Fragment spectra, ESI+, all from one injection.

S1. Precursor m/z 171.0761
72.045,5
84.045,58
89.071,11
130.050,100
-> The ion is C7H11N2O3+. Estimated probability 1.00. Eluted at 13.0 min. Energy setting: 30.
Peak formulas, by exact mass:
130.050 C5H8NO3+ (C2H3N lost)
89.071 C3H9N2O+ (C4H2O2 lost)
84.045 C4H6NO+ (C3H5NO2 lost)
72.045 C3H6NO+ (C4H5NO2 lost)
Ranked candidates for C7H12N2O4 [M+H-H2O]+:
Aceglutamide, CC(=O)NC(CCC(N)=O)C(=O)O (0.30)
something else (0.70)

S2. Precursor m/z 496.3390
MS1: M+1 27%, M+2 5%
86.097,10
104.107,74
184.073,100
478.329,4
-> Level 3: LPC 16:0 | C24H50NO7P | [M+H]+. The spectrum gives chain length, not branching or attachment site. Eluted at 12.9 min. Energy setting: 30.
Peak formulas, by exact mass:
478.329 C24H49NO6P+ (H2O lost)
184.073 C5H15NO4P+
104.107 C5H14NO+
86.097 C5H12N+

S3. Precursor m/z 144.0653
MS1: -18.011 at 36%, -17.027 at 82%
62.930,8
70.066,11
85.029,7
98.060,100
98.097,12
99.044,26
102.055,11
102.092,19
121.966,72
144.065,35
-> The ion is C6H10NO3+. Estimated probability 1.00. Eluted at 12.6 min. Energy setting: 30.
Peak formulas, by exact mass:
144.065 C6H10NO3+ precursor
102.055 C4H8NO2+ (C2H2O lost)
99.044 C5H7O2+ (CH3NO lost)
98.060 C5H8NO+ (CH2O2 lost)
85.029 C4H5O2+ (C2H5NO lost)
70.066 C4H8N+ (C2H2O3 lost)

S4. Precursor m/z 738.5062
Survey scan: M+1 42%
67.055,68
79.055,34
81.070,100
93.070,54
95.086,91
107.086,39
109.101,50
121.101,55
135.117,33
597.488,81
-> The ion is C41H73NO8P+. Estimated probability 1.00. Eluted at 12.7 min. Energy setting: 30.
Peak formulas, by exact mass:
135.117 C10H15+
121.101 C9H13+
109.101 C8H13+
107.086 C8H11+
95.086 C7H11+
93.070 C7H9+
81.070 C6H9+
79.055 C6H7+
67.055 C5H7+

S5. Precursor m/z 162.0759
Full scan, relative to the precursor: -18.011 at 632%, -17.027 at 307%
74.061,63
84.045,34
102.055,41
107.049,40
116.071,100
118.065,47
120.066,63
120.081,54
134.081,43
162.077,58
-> C6H12NO4+; most likely C6H11NO4 as [M+H]+. No structure assigned. Estimated probability 0.97. Eluted at 12.9 min. Energy setting: 30.
Peak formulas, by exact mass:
162.077 C6H12NO4+ precursor
134.081 C5H12NO3+ (CO lost)
120.066 C4H10NO3+ (C2H2O lost)
116.071 C5H10NO2+ (CH2O2 lost)
102.055 C4H8NO2+ (C2H4O2 lost)
84.045 C4H6NO+ (C2H6O3 lost)
74.061 C3H8NO+ (C3H4O3 lost)

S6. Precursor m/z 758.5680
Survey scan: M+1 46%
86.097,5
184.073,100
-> Level 3: PC 34:2 | C42H80NO8P | [M+H]+. Eluted at 13.0 min. Energy setting: 30.
Peak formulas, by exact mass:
184.073 C5H15NO4P+
86.097 C5H12N+

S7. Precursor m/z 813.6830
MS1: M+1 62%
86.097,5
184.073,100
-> SM 42:2;O2, C47H93N2O6P, [M+H]+; sphingomyelin by its class-specific fragments. Eluted at 12.9 min. Energy setting: 30.
Peak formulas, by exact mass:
184.073 C5H15NO4P+
86.097 C5H12N+

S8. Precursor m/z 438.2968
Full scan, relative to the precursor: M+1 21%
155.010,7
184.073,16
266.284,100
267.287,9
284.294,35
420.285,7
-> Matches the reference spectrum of LPE O-16:1: C21H44NO6P, ion [M+H]+. Double-bond position and branching are not determined. Eluted at 12.7 min. Energy setting: 30.
Peak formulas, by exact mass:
284.294 C18H38NO+
266.284 C18H36N+
155.010 C3H8O5P+

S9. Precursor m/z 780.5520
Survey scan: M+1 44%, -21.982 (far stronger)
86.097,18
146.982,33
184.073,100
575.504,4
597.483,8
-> The ion is C42H80NNaO8P+. This ion alone may not settle the call. Estimated probability 0.95. Eluted at 13.0 min. Energy setting: 30.
Peak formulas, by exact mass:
146.982 C2H5NaO4P+
86.097 C5H12N+

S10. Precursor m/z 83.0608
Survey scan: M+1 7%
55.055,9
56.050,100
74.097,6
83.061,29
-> C4H7N2+; most likely C4H6N2 as [M+H]+. No structure assigned. Estimated probability 0.97. Eluted at 12.7 min. Energy setting: 30.
Peak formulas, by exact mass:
83.061 C4H7N2+ precursor
56.050 C3H6N+ (HCN lost)
Ranked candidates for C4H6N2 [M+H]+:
Fomepizole, Cc1cn[nH]c1 (0.29)
4-methylimidazole, Cc1cnc[nH]1 (0.07)
something else (0.64)

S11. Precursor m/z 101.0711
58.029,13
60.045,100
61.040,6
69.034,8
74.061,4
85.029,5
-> The ion is C4H9N2O+. Estimated probability 0.99. Eluted at 12.6 min. Energy setting: 30.
Peak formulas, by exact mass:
74.061 C3H8NO+ (HCN lost)
60.045 C2H6NO+ (C2H3N lost)
58.029 C2H4NO+ (C2H5N lost)

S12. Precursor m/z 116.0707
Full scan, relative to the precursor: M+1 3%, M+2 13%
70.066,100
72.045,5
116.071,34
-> The ion is C5H10NO2+. Class: Carboxylic acids and derivatives. Estimated probability 1.00. Eluted at 12.9 min. Energy setting: 30.
Peak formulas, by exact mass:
116.071 C5H10NO2+ precursor
72.045 C3H6NO+ (C2H4O lost)
70.066 C4H8N+ (CH2O2 lost)

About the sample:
Species: Mus musculus
Instrument: Thermo Q Exactive Orbitrap
Study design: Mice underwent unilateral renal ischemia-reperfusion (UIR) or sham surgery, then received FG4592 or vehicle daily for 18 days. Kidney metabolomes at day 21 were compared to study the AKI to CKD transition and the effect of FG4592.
This injection: strain: C57BL/6; treatment: sham surgery; time: day 21 after surgery; method: positive mode; material: kidney
Project: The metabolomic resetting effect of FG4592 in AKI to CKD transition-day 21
